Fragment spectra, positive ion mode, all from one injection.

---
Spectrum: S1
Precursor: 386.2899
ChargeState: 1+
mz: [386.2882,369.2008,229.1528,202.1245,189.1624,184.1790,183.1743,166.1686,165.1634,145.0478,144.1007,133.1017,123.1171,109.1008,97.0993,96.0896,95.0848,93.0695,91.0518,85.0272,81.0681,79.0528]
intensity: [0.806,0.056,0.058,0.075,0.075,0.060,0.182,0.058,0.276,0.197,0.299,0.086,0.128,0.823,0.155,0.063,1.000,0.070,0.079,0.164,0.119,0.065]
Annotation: Ion formula C21H40NO5+; adduct and structure open. Retention time: 2.7 min.
Peaks:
  93.0695 = C7H9+
  95.0848 = C7H11+
  109.1008 = C8H13+
  123.1171 = C9H15+
  133.1017 = C10H13+
  165.1634 = C12H21+
  183.1743 = C12H23O+
  189.1624 = C14H21+ loss of C7H19NO5
  386.2882 = precursor

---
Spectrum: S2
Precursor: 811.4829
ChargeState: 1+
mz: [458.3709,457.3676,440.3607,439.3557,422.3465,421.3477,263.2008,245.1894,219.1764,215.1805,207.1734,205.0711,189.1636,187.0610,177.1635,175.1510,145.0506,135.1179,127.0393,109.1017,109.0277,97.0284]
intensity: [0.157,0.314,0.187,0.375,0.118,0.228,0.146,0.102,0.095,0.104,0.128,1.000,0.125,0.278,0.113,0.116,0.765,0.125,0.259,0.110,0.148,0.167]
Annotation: Ion C43H71O14+, likely [M+H]+ of C43H70O14; structure open. Retention time: 2.7 min.
Peaks:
  97.0284 = C5H5O2+
  109.0277 = C6H5O2+
  109.1017 = C8H13+
  127.0393 = C6H7O3+
  135.1179 = C10H15+
  145.0506 = C6H9O4+
  177.1635 = C13H21+
  187.0610 = C8H11O5+
  189.1636 = C14H21+
  205.0711 = C8H13O6+
  207.1734 = C14H23O+
  215.1805 = C16H23+
  245.1894 = C17H25O+
  263.2008 = C17H27O2+
  421.3477 = C30H45O+
  439.3557 = C30H47O2+
  457.3676 = C30H49O3+

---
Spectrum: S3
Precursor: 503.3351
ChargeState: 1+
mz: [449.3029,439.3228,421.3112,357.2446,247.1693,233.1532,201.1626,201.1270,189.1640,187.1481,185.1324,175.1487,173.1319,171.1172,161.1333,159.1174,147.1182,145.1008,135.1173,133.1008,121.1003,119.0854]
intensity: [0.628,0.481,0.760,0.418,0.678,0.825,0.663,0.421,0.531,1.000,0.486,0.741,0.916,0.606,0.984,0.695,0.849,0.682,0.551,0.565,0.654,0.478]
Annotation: [M+H]+ of C30H46O6. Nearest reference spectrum ilexgeninA, CC1CCC2(C(=O)O)CCC3(C)C(=CCC4C5(C)CCC(O)C(C)(C(=O)O)C5CCC43C)C2C1(C)O; the fit is partial, so an isomer is as likely. Retention time: 2.7 min.
Peaks:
  119.0854 = C9H11+
  121.1003 = C9H13+
  133.1008 = C10H13+
  135.1173 = C10H15+
  145.1008 = C11H13+
  159.1174 = C12H15+
  161.1333 = C12H17+
  171.1172 = C13H15+
  173.1319 = C13H17+
  175.1487 = C13H19+
  185.1324 = C14H17+
  187.1481 = C14H19+
  189.1640 = C14H21+
  201.1626 = C15H21+
  247.1693 = C16H23O2+
  421.3112 = C29H41O2+ loss of CH6O4
  439.3228 = C29H43O3+ loss of CH2O2 + H2O

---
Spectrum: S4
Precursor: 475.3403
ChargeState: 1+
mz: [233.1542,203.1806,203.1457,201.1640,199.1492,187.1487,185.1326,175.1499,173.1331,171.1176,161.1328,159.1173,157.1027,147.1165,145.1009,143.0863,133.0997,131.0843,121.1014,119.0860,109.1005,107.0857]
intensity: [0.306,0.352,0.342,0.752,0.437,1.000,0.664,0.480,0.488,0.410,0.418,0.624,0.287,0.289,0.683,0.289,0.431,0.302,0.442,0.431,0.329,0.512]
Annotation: Ion C29H47O5+, likely [M+H]+ of C29H46O5; structure open. Likely class: Prenol lipids. Retention time: 2.8 min.
Peaks:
  107.0857 = C8H11+
  109.1005 = C8H13+
  119.0860 = C9H11+
  121.1014 = C9H13+
  131.0843 = C10H11+
  143.0863 = C11H11+
  145.1009 = C11H13+
  147.1165 = C11H15+
  159.1173 = C12H15+
  161.1328 = C12H17+
  171.1176 = C13H15+
  173.1331 = C13H17+
  185.1326 = C14H17+
  187.1487 = C14H19+
  199.1492 = C15H19+
  201.1640 = C15H21+
  203.1806 = C15H23+
  233.1542 = C15H21O2+

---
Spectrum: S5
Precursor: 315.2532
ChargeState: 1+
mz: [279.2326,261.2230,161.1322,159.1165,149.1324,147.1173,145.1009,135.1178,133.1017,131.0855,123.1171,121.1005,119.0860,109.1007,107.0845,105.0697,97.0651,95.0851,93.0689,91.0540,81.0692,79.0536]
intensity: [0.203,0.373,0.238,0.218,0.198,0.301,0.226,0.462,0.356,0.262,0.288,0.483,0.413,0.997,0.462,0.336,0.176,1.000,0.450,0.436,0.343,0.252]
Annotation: Ion C18H35O4+, likely [M+H]+ of C18H34O4; structure open. Retention time: 2.9 min.
Peaks:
  79.0536 = C6H7+
  81.0692 = C6H9+
  91.0540 = C7H7+
  93.0689 = C7H9+
  95.0851 = C7H11+
  97.0651 = C6H9O+
  105.0697 = C8H9+
  107.0845 = C8H11+
  109.1007 = C8H13+
  119.0860 = C9H11+ loss of C9H24O4
  121.1005 = C9H13+ loss of C9H22O4
  123.1171 = C9H15+ loss of C9H20O4
  131.0855 = C10H11+ loss of C8H24O4
  133.1017 = C10H13+ loss of C8H22O4
  135.1178 = C10H15+ loss of C8H20O4
  145.1009 = C11H13+ loss of C7H22O4
  147.1173 = C11H15+ loss of C7H20O4
  149.1324 = C11H17+ loss of C7H18O4
  159.1165 = C12H15+ loss of C6H20O4
  161.1322 = C12H17+ loss of C6H18O4
  261.2230 = C18H29O+ loss of 3 H2O
  279.2326 = C18H31O2+ loss of 2 H2O
Chance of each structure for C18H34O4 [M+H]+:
  0.11 18-hydroxy-(9,10)-epoxy-octadecanoate, O=C(O)CCCCCCCC1OC1CCCCCCCCO
  0.89 other

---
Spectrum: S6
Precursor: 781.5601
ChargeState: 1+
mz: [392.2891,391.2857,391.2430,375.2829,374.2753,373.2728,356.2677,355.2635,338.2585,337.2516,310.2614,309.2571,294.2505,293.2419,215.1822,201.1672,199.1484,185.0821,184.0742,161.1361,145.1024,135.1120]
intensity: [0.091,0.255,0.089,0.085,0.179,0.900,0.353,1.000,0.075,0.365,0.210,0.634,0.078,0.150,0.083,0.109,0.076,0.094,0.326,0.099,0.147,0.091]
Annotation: Tentative: 12-Ketolithocholic acid (C24H38O4, [2M+H]+), CC(CCC(=O)O)C1CCC2C3CCC4CC(O)CCC4(C)C3CC(=O)C12C, or a close isomer. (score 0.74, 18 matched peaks). Retention time: 3.0 min.
Peaks:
  199.1484 = C15H19+
  309.2571 = C23H33+
  337.2516 = C24H33O+
  355.2635 = C24H35O2+
  373.2728 = C24H37O3+
  391.2857 = C24H39O4+

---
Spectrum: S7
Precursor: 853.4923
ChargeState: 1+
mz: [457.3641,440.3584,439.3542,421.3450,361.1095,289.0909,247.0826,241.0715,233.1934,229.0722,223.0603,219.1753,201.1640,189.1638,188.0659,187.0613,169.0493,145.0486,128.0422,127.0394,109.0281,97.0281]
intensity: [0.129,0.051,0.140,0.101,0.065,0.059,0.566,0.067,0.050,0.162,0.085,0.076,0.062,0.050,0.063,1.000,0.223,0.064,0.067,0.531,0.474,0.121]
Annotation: Ion C45H73O15+, likely [M+H]+ of C45H72O15; structure open. Retention time: 3.0 min.
Peaks:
  97.0281 = C5H5O2+
  109.0281 = C6H5O2+
  127.0394 = C6H7O3+
  145.0486 = C6H9O4+
  169.0493 = C8H9O4+
  187.0613 = C8H11O5+
  189.1638 = C14H21+
  201.1640 = C15H21+
  219.1753 = C15H23O+
  223.0603 = C11H11O5+
  229.0722 = C10H13O6+
  241.0715 = C11H13O6+
  247.0826 = C10H15O7+
  289.0909 = C12H17O8+
  361.1095 = C22H17O5+
  421.3450 = C30H45O+
  439.3542 = C30H47O2+

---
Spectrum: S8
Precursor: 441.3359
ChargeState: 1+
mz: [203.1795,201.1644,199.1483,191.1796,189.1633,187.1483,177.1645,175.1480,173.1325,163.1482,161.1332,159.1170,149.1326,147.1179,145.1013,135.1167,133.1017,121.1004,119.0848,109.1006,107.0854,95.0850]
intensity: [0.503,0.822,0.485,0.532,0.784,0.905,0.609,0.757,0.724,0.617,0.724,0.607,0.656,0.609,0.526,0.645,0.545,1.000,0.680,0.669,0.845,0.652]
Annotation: Ion formula C29H45O3+; adduct and structure open. Retention time: 3.5 min.
Peaks:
  95.0850 = C7H11+
  107.0854 = C8H11+
  109.1006 = C8H13+
  119.0848 = C9H11+
  121.1004 = C9H13+
  133.1017 = C10H13+
  135.1167 = C10H15+
  145.1013 = C11H13+
  147.1179 = C11H15+
  149.1326 = C11H17+
  159.1170 = C12H15+
  161.1332 = C12H17+
  163.1482 = C12H19+
  173.1325 = C13H17+
  175.1480 = C13H19+
  177.1645 = C13H21+
  187.1483 = C14H19+
  189.1633 = C14H21+
  191.1796 = C14H23+
  199.1483 = C15H19+
  201.1644 = C15H21+
  203.1795 = C15H23+

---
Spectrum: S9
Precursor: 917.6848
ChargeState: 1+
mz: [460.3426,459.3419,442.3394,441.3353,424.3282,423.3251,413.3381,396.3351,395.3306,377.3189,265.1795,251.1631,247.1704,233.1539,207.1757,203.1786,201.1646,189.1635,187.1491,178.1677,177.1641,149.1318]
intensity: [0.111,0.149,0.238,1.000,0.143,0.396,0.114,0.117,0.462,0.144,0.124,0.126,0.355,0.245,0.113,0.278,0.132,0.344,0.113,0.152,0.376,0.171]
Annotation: Ion formula C58H93O8+; adduct and structure open. Retention time: 3.5 min.
Peaks:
  149.1318 = C11H17+
  177.1641 = C13H21+
  187.1491 = C14H19+
  189.1635 = C14H21+
  201.1646 = C15H21+
  203.1786 = C15H23+
  207.1757 = C14H23O+
  233.1539 = C15H21O2+
  247.1704 = C16H23O2+
  251.1631 = C15H23O3+
  265.1795 = C16H25O3+
  377.3189 = C28H41+
  395.3306 = C28H43O+
  423.3251 = C29H43O2+
  441.3353 = C29H45O3+

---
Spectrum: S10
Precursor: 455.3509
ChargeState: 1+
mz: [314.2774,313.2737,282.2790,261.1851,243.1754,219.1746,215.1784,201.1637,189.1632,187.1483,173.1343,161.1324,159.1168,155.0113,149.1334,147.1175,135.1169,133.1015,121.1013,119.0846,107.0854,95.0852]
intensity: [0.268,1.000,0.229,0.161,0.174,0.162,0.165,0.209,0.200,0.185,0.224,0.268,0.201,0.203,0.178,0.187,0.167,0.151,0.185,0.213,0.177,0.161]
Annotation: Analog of Soyaspongenol C (CC1(C)C=CC2(C)CCC3(C)C(=CCC4C5(C)CCC(O)C(C)(CO)C5CCC43C)C2C1); mass difference +13.9793, +O -H2. 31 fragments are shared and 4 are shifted. So [M+H]+ of C30H46O3. Treat the relationship as a lead only. Retention time: 3.5 min.
Peaks:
  95.0852 = C7H11+
  107.0854 = C8H11+
  119.0846 = C9H11+
  121.1013 = C9H13+
  133.1015 = C10H13+
  135.1169 = C10H15+
  147.1175 = C11H15+
  149.1334 = C11H17+
  159.1168 = C12H15+
  161.1324 = C12H17+
  187.1483 = C14H19+
  189.1632 = C14H21+
  201.1637 = C15H21+
  215.1784 = C16H23+
  219.1746 = C15H23O+
  243.1754 = C17H23O+
  261.1851 = C17H25O2+ loss of C13H22O

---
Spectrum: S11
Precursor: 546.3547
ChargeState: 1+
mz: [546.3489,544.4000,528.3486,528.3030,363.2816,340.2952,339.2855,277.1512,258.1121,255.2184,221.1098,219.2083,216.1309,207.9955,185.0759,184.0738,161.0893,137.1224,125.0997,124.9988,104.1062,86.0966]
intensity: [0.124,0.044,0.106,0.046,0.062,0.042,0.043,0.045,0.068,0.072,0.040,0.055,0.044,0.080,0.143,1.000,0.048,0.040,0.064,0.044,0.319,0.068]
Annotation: Lipid: LPC 20:3 (C28H52NO7P, [M+H]+). Retention time: 3.7 min.
Peaks:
  86.0966 = C5H12N+
  104.1062 = C5H14NO+
  124.9988 = C2H6O4P+
  184.0738 = C5H15NO4P+
  528.3486 = C28H51NO6P+ loss of H2O

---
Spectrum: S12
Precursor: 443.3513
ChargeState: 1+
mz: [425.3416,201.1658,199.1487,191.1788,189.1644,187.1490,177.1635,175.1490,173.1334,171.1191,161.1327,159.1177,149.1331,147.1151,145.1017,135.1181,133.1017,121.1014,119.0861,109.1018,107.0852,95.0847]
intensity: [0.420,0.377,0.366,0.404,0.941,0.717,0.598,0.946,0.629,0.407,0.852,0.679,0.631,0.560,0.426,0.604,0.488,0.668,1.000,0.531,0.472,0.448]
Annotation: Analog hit: 22-Hydoxy-2-hopen-1-one | CC(C)(O)C1CCC2(C)C1CCC1(C)C2CCC2C3(C)C(=O)C=CC(C)(C)C3CCC21C | [M+H]+ | delta +1.9793 | +O -CH2. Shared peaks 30, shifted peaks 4. Likely C29H46O3, observed as [M+H]+. The link is tentative. Retention time: 3.9 min.
Peaks:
  95.0847 = C7H11+
  107.0852 = C8H11+
  109.1018 = C8H13+
  119.0861 = C9H11+
  121.1014 = C9H13+
  133.1017 = C10H13+
  135.1181 = C10H15+
  145.1017 = C11H13+
  149.1331 = C11H17+
  159.1177 = C12H15+
  161.1327 = C12H17+
  173.1334 = C13H17+
  175.1490 = C13H19+
  177.1635 = C13H21+
  187.1490 = C14H19+
  189.1644 = C14H21+
  191.1788 = C14H23+
  199.1487 = C15H19+
  425.3416 = C29H45O2+ loss of H2O

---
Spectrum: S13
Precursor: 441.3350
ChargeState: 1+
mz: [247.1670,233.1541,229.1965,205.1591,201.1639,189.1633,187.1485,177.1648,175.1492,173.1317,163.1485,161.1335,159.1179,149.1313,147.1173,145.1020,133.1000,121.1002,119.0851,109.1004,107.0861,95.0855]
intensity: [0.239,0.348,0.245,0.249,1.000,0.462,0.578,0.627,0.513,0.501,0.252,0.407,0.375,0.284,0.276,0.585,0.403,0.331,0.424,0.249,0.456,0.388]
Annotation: Ion formula C29H45O3+; adduct and structure open. Retention time: 4.1 min.
Peaks:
  95.0855 = C7H11+
  107.0861 = C8H11+
  109.1004 = C8H13+
  119.0851 = C9H11+
  121.1002 = C9H13+
  145.1020 = C11H13+
  147.1173 = C11H15+
  149.1313 = C11H17+
  159.1179 = C12H15+
  161.1335 = C12H17+
  163.1485 = C12H19+
  173.1317 = C13H17+
  175.1492 = C13H19+
  177.1648 = C13H21+
  187.1485 = C14H19+
  189.1633 = C14H21+
  201.1639 = C15H21+
  205.1591 = C14H21O+
  229.1965 = C17H25+
  233.1541 = C15H21O2+

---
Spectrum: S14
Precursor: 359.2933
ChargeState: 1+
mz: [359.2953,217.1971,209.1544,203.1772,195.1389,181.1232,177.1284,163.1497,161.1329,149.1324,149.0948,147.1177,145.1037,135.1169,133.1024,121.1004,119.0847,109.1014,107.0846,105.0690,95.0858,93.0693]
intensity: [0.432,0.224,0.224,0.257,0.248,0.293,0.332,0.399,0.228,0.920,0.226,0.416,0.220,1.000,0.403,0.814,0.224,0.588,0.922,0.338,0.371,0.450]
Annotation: Neutral formula C24H40O3 ([M+H-H2O]+); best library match Lithocholic acid, SMILES CC(CCC(=O)O)C1CCC2C3CCC4CC(O)CCC4(C)C3CCC12C. Compound class: Lipids and lipid-like molecules > Steroids and steroid derivatives. Retention time: 4.2 min.
Peaks:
  95.0858 = C7H11+
  105.0690 = C8H9+
  107.0846 = C8H11+
  109.1014 = C8H13+
  119.0847 = C9H11+
  121.1004 = C9H13+
  133.1024 = C10H13+
  135.1169 = C10H15+
  147.1177 = C11H15+
  149.1324 = C11H17+
  161.1329 = C12H17+ loss of C12H22O2
  177.1284 = C12H17O+ loss of C12H22O
  181.1232 = C11H17O2+ loss of C13H22
  195.1389 = C12H19O2+ loss of C12H20
  209.1544 = C13H21O2+ loss of C11H18
  359.2953 = precursor

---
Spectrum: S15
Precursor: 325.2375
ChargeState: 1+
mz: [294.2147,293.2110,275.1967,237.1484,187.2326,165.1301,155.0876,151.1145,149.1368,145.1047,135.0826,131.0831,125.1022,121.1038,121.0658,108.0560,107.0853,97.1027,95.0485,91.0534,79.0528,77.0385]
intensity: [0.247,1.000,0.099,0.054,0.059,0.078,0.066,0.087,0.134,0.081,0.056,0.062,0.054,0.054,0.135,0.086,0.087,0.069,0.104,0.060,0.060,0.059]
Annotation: Ion formula C19H33O4+; adduct and structure open. Retention time: 4.3 min.
Peaks:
  77.0385 = C6H5+
  91.0534 = C7H7+
  95.0485 = C6H7O+
  107.0853 = C8H11+
  121.0658 = C8H9O+
  237.1484 = C14H21O3+ loss of C5H12O
  293.2110 = C18H29O3+ loss of CH4O

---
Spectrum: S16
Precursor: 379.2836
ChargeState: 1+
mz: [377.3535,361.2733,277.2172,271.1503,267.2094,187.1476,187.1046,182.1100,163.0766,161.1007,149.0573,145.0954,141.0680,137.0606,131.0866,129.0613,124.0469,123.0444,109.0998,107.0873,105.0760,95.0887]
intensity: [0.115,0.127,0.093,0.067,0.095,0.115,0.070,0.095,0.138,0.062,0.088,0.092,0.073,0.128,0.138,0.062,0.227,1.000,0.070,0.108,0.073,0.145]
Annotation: Ion formula C23H39O4+; adduct and structure open. Likely class: Fatty Acyls. Retention time: 4.4 min.
Peaks:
  123.0444 = C7H7O2+
  131.0866 = C10H11+
  137.0606 = C8H9O2+
  163.0766 = C10H11O2+
  187.1476 = C14H19+ loss of C9H20O4
  267.2094 = C20H27+ loss of C3H12O4
  277.2172 = C18H29O2+ loss of C5H10O2
  361.2733 = C23H37O3+ loss of H2O

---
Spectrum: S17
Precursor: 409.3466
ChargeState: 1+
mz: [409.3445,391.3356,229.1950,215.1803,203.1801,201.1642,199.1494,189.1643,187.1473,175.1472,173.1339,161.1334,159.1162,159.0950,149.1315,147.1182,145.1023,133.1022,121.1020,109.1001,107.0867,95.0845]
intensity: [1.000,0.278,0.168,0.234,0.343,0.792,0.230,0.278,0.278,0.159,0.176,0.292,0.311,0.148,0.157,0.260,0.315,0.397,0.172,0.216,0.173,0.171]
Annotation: Ion formula C29H45O+; adduct and structure open. Retention time: 4.6 min.
Peaks:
  95.0845 = C7H11+
  107.0867 = C8H11+
  109.1001 = C8H13+
  121.1020 = C9H13+
  133.1022 = C10H13+
  145.1023 = C11H13+
  149.1315 = C11H17+
  159.1162 = C12H15+
  161.1334 = C12H17+
  175.1472 = C13H19+
  187.1473 = C14H19+
  189.1643 = C14H21+
  199.1494 = C15H19+
  201.1642 = C15H21+
  203.1801 = C15H23+
  215.1803 = C16H23+ loss of C13H22O
  229.1950 = C17H25+ loss of C12H20O
  391.3356 = C29H43+ loss of H2O
  409.3445 = precursor

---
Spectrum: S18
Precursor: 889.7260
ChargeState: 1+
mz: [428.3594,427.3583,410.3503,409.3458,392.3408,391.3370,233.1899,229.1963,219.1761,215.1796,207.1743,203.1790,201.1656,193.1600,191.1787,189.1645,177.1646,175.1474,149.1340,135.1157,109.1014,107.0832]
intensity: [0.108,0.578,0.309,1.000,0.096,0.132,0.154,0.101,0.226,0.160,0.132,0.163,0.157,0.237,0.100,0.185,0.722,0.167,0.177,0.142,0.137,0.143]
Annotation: Ion formula C58H97O6+; adduct and structure open. Retention time: 4.6 min.
Peaks:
  109.1014 = C8H13+
  135.1157 = C10H15+
  175.1474 = C13H19+
  177.1646 = C13H21+
  189.1645 = C14H21+
  191.1787 = C14H23+
  193.1600 = C13H21O+
  203.1790 = C15H23+
  207.1743 = C14H23O+
  215.1796 = C16H23+
  219.1761 = C15H23O+
  229.1963 = C17H25+
  233.1899 = C16H25O+
  391.3370 = C29H43+
  409.3458 = C29H45O+
  427.3583 = C29H47O2+

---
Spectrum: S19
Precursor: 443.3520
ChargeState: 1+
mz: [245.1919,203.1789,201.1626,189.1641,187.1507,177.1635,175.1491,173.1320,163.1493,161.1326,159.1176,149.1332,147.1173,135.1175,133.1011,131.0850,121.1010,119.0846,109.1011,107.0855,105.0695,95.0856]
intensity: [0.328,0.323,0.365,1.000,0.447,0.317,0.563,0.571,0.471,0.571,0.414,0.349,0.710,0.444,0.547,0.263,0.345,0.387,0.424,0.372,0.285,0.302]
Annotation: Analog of Soyaspongenol C (CC1(C)C=CC2(C)CCC3(C)C(=CCC4C5(C)CCC(O)C(C)(CO)C5CCC43C)C2C1); mass difference +1.9793, +O -CH2. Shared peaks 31, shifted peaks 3. Ion C29H47O3+, neutral C29H46O3. The link is tentative. Retention time: 5.0 min.
Peaks:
  95.0856 = C7H11+
  105.0695 = C8H9+
  107.0855 = C8H11+
  109.1011 = C8H13+
  119.0846 = C9H11+
  121.1010 = C9H13+
  131.0850 = C10H11+
  133.1011 = C10H13+
  135.1175 = C10H15+
  147.1173 = C11H15+
  149.1332 = C11H17+
  159.1176 = C12H15+
  161.1326 = C12H17+
  163.1493 = C12H19+
  173.1320 = C13H17+
  175.1491 = C13H19+
  177.1635 = C13H21+
  189.1641 = C14H21+
  201.1626 = C15H21+
  203.1789 = C15H23+

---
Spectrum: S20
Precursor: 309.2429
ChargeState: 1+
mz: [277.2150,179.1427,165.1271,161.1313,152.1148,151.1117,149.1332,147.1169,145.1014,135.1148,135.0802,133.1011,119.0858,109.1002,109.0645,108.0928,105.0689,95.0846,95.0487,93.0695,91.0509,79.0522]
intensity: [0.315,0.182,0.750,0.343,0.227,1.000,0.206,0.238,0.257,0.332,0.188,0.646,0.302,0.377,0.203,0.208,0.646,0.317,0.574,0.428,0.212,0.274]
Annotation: Ion C19H33O3+, likely [M+H]+ of C19H32O3; structure open. Likely class: Fatty Acyls. Retention time: 5.2 min.
Peaks:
  93.0695 = C7H9+
  95.0487 = C6H7O+
  95.0846 = C7H11+
  105.0689 = C8H9+
  109.0645 = C7H9O+
  109.1002 = C8H13+
  119.0858 = C9H11+ loss of C10H22O3
  133.1011 = C10H13+ loss of C9H20O3
  135.0802 = C9H11O+ loss of C10H22O2
  145.1014 = C11H13+ loss of C8H20O3
  147.1169 = C11H15+ loss of C8H18O3
  149.1332 = C11H17+ loss of C8H16O3
  151.1117 = C10H15O+ loss of C9H18O2
  161.1313 = C12H17+ loss of C7H16O3
  165.1271 = C11H17O+ loss of C8H16O2
  179.1427 = C12H19O+ loss of C7H14O2
  277.2150 = C18H29O2+ loss of CH4O

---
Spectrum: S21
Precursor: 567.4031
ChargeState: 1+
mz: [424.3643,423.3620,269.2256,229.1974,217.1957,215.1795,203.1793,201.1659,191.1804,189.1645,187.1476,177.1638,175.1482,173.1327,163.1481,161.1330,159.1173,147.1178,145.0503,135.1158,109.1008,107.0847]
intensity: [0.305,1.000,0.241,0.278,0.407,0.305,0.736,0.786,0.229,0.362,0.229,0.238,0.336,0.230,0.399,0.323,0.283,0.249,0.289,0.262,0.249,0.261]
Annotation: Ion formula C36H55O5+; adduct and structure open. Likely class: Prenol lipids. Retention time: 5.3 min.
Peaks:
  107.0847 = C8H11+
  109.1008 = C8H13+
  135.1158 = C10H15+
  145.0503 = C6H9O4+
  147.1178 = C11H15+
  159.1173 = C12H15+
  161.1330 = C12H17+
  163.1481 = C12H19+
  173.1327 = C13H17+
  175.1482 = C13H19+
  177.1638 = C13H21+
  187.1476 = C14H19+
  189.1645 = C14H21+
  191.1804 = C14H23+
  203.1793 = C15H23+
  215.1795 = C16H23+
  217.1957 = C16H25+
  269.2256 = C20H29+
  423.3620 = C30H47O+ loss of C6H8O4

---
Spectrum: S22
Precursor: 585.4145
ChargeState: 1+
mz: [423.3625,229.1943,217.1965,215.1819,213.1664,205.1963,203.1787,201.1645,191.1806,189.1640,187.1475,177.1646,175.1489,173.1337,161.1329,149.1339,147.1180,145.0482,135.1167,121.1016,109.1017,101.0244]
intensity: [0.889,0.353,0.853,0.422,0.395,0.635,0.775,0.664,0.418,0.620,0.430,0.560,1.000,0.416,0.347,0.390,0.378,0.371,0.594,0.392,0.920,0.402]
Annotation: Tentative composition C36H57O6+. Retention time: 5.3 min.
Peaks:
  101.0244 = C4H5O3+
  109.1017 = C8H13+
  121.1016 = C9H13+
  135.1167 = C10H15+
  147.1180 = C11H15+
  161.1329 = C12H17+
  173.1337 = C13H17+
  175.1489 = C13H19+
  177.1646 = C13H21+
  187.1475 = C14H19+
  189.1640 = C14H21+
  191.1806 = C14H23+
  201.1645 = C15H21+
  203.1787 = C15H23+
  205.1963 = C15H25+
  217.1965 = C16H25+
  229.1943 = C17H25+
  423.3625 = C30H47O+ loss of C6H10O5

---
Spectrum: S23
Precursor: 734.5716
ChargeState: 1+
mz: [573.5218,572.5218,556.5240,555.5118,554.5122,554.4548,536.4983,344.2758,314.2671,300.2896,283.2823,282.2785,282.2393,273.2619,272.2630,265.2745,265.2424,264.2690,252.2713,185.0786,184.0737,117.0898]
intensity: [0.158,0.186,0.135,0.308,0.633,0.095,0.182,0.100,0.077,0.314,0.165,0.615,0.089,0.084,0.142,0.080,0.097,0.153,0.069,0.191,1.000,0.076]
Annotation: Fragments are those of a phosphatidylcholine. Mass fits PC 32:0, C40H80NO8P, as [M+H]+. Only the total of carbons and double bonds is known. Retention time: 7.1 min.
Peaks:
  117.0898 = C6H13O2+
  184.0737 = C5H15NO4P+
  264.2690 = C18H34N+
  282.2785 = C18H36NO+
  300.2896 = C18H38NO2+
  314.2671 = C18H36NO3+
  554.4548 = C29H65NO6P+ loss of C11H16O2
  554.5122 = C34H68NO4+ loss of C6H13O4P
  555.5118 = C38H67O2+ loss of C2H14NO6P
  572.5218 = C34H70NO5+ loss of C6H11O3P
  573.5218 = C38H69O3+ loss of C2H12NO5P

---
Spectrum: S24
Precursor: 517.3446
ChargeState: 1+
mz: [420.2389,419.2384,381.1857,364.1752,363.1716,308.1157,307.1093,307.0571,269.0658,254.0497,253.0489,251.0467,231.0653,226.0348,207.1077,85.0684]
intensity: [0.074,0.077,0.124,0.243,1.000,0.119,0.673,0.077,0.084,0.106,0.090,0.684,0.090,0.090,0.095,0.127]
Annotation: Ion C31H50O4P+, likely [M+H]+ of C31H49O4P; structure open. Likely class: Organic phosphoric acids and derivatives. Retention time: 7.3 min.
Peaks:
  251.0467 = C12H12O4P+
  307.1093 = C16H20O4P+
  308.1157 = C16H21O4P+•
  363.1716 = C20H28O4P+ loss of C11H22
Chance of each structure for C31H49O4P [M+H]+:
  0.14 CC(C)OP(=O)(Oc1ccc(C(C)(C)C)cc1C(C)(C)C)Oc1ccc(C(C)(C)C)cc1C(C)(C)C (in silico)
  0.06 CCCOP(=O)(Oc1ccc(C(C)(C)C)cc1C(C)(C)C)Oc1ccc(C(C)(C)C)cc1C(C)(C)C (in silico)
  0.80 other

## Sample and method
Organism: Mus musculus
MS platform: impact
Material: feces
Genotype: ApoE knockout
Study: ApoE-Knockout Mice Hypoxia Antibiotics
